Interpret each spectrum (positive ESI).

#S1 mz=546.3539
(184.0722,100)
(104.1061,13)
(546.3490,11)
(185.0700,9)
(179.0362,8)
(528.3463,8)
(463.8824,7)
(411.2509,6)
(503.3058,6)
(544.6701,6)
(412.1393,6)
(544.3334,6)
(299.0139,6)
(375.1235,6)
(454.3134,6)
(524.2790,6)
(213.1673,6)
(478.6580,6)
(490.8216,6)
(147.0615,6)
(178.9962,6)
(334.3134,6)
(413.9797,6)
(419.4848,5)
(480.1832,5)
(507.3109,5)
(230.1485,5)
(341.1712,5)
Fragments are those of a lysophosphatidylcholine. Mass fits LPC 20:3, C28H52NO7P, as [M+H]+. RT = 8.8 min.
Peaks:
- 104.1061 C5H14NO+
- 184.0722 C5H15NO4P+
- 341.1712 C14H30O7P+
- 528.3463 C28H51NO6P+ loss of H2O
- 546.3490 precursor

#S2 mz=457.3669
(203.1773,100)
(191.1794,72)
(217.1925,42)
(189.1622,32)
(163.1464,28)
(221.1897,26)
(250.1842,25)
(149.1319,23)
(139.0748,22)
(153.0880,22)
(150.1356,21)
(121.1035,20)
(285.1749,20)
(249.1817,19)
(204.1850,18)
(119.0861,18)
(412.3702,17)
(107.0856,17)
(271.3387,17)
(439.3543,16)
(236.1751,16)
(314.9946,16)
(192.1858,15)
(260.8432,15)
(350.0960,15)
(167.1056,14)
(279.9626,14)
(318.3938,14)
Composition C30H49O3+; not identified further. Likely class: Prenol lipids. Estimated probability 1.00. RT = 10.3 min.
Peaks:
- 107.0856 C8H11+
- 119.0861 C9H11+
- 139.0748 C8H11O2+
- 149.1319 C11H17+
- 163.1464 C12H19+
- 167.1056 C10H15O2+
- 189.1622 C14H21+
- 191.1794 C14H23+
- 203.1773 C15H23+
- 204.1850 C15H24+•
- 217.1925 C16H25+
- 221.1897 C15H25O+
- 236.1751 C15H24O2+•
- 249.1817 C16H25O2+
- 412.3702 C29H48O+•
- 439.3543 C30H47O2+ loss of H2O

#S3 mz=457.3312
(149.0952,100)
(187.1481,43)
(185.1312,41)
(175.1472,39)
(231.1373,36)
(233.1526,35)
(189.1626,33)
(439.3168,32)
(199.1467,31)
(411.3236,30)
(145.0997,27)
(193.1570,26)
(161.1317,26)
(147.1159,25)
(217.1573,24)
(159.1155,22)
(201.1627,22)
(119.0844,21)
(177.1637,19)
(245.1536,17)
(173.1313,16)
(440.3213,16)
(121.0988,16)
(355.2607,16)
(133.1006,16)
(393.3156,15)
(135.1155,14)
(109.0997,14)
Composition C29H45O4+; not identified further. Estimated probability 1.00. RT = 8.3 min.
Peaks:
- 109.0997 C8H13+
- 119.0844 C9H11+
- 133.1006 C10H13+
- 135.1155 C10H15+
- 145.0997 C11H13+
- 147.1159 C11H15+
- 149.0952 C10H13O+
- 159.1155 C12H15+
- 161.1317 C12H17+
- 173.1313 C13H17+
- 175.1472 C13H19+
- 177.1637 C13H21+
- 185.1312 C14H17+
- 187.1481 C14H19+
- 189.1626 C14H21+
- 193.1570 C13H21O+
- 199.1467 C15H19+
- 201.1627 C15H21+
- 217.1573 C15H21O+
- 231.1373 C15H19O2+
- 233.1526 C15H21O2+
- 245.1536 C16H21O2+
- 355.2607 C24H35O2+
- 393.3156 C28H41O+ loss of CH2O2 + H2O
- 411.3236 C28H43O2+ loss of CH2O2
- 439.3168 C29H43O3+ loss of H2O

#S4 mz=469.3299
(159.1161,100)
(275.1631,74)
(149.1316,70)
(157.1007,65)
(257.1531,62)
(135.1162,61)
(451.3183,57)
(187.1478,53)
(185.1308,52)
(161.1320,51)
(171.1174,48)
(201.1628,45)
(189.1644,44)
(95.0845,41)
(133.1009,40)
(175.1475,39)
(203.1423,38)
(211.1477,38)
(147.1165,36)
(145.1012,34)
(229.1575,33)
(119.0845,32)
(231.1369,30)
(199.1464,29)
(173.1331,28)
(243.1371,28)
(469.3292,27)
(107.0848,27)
Composition C30H45O4+; not identified further. Likely class: Prenol lipids. Estimated probability 1.00. RT = 7.4 min.
Peaks:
- 95.0845 C7H11+
- 107.0848 C8H11+
- 119.0845 C9H11+
- 133.1009 C10H13+
- 135.1162 C10H15+
- 145.1012 C11H13+
- 147.1165 C11H15+
- 149.1316 C11H17+
- 157.1007 C12H13+
- 159.1161 C12H15+
- 161.1320 C12H17+
- 175.1475 C13H19+
- 185.1308 C14H17+
- 187.1478 C14H19+
- 199.1464 C15H19+
- 201.1628 C15H21+
- 203.1423 C14H19O+
- 211.1477 C16H19+
- 229.1575 C16H21O+
- 231.1369 C15H19O2+
- 243.1371 C16H19O2+
- 257.1531 C17H21O2+
- 275.1631 C17H23O3+
- 451.3183 C30H43O3+ loss of H2O
- 469.3292 precursor

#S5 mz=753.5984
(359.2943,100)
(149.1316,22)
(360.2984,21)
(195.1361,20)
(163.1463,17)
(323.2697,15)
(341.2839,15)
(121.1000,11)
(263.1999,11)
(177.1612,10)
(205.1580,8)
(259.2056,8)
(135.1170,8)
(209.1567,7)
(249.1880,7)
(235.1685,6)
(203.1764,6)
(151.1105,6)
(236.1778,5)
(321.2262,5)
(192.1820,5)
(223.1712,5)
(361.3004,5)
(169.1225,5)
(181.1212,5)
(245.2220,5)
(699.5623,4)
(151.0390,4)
Composition C48H81O6+; not identified further. Likely class: Steroids and steroid derivatives. Estimated probability 1.00. RT = 9.2 min.
Peaks:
- 121.1000 C9H13+
- 135.1170 C10H15+
- 149.1316 C11H17+
- 151.0390 C8H7O3+
- 151.1105 C10H15O+
- 163.1463 C12H19+
- 169.1225 C10H17O2+
- 181.1212 C11H17O2+
- 195.1361 C12H19O2+
- 205.1580 C14H21O+
- 235.1685 C15H23O2+
- 259.2056 C18H27O+
- 263.1999 C17H27O2+
- 321.2262 C16H33O6+
- 323.2697 C24H35+
- 341.2839 C24H37O+
- 359.2943 C24H39O2+
- 699.5623 C48H75O3+ loss of 3 H2O

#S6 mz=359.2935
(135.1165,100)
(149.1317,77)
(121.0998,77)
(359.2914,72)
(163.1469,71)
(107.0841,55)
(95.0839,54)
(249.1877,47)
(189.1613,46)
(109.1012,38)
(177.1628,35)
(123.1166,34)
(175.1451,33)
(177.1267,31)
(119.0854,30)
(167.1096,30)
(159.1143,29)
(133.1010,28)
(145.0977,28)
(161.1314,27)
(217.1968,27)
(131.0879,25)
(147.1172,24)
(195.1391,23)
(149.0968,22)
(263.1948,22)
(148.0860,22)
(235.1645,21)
Composition C24H39O2+; not identified further. Likely class: Steroids and steroid derivatives. Estimated probability 1.00. May be an in-source fragment of S5. RT = 9.2 min.
Peaks:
- 95.0839 C7H11+
- 107.0841 C8H11+
- 109.1012 C8H13+
- 119.0854 C9H11+
- 121.0998 C9H13+
- 123.1166 C9H15+
- 133.1010 C10H13+
- 135.1165 C10H15+
- 147.1172 C11H15+
- 149.1317 C11H17+
- 161.1314 C12H17+
- 163.1469 C12H19+
- 177.1267 C12H17O+
- 177.1628 C13H21+
- 189.1613 C14H21+
- 359.2914 precursor

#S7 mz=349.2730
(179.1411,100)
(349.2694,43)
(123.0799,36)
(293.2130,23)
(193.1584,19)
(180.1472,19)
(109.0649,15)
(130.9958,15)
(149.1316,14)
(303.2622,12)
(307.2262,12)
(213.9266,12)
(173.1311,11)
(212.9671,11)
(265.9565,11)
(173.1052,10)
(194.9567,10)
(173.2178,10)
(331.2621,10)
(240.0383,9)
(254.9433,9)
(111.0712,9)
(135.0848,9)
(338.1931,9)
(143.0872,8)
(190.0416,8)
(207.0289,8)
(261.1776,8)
Composition C22H37O3+; not identified further. Estimated probability 0.98. RT = 9.8 min.
Peaks:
- 109.0649 C7H9O+
- 123.0799 C8H11O+
- 149.1316 C11H17+
- 173.1311 C13H17+
- 179.1411 C12H19O+
- 193.1584 C13H21O+
- 307.2262 C19H31O3+ loss of C3H6
- 331.2621 C22H35O2+ loss of H2O
- 349.2694 precursor
Structure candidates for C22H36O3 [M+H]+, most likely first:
- 12,15-Epoxy-13,14-dimethyleicosa-10,12,14-trienoic acid, CCCCCc1oc(C=CCCCCCCCCC(=O)O)c(C)c1C: 0.14
- CCCC=Cc1oc(CCCCCCCCCCC(=O)O)c(C)c1C: 0.10
- none of these: 0.76

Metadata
Organism or sample type: Mus musculus
MS platform: maXis
Preparation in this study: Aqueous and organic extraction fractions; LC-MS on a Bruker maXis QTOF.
Run details: material: stool; extract: aqueous
Project: Mouse dataset
Keywords: Mouse
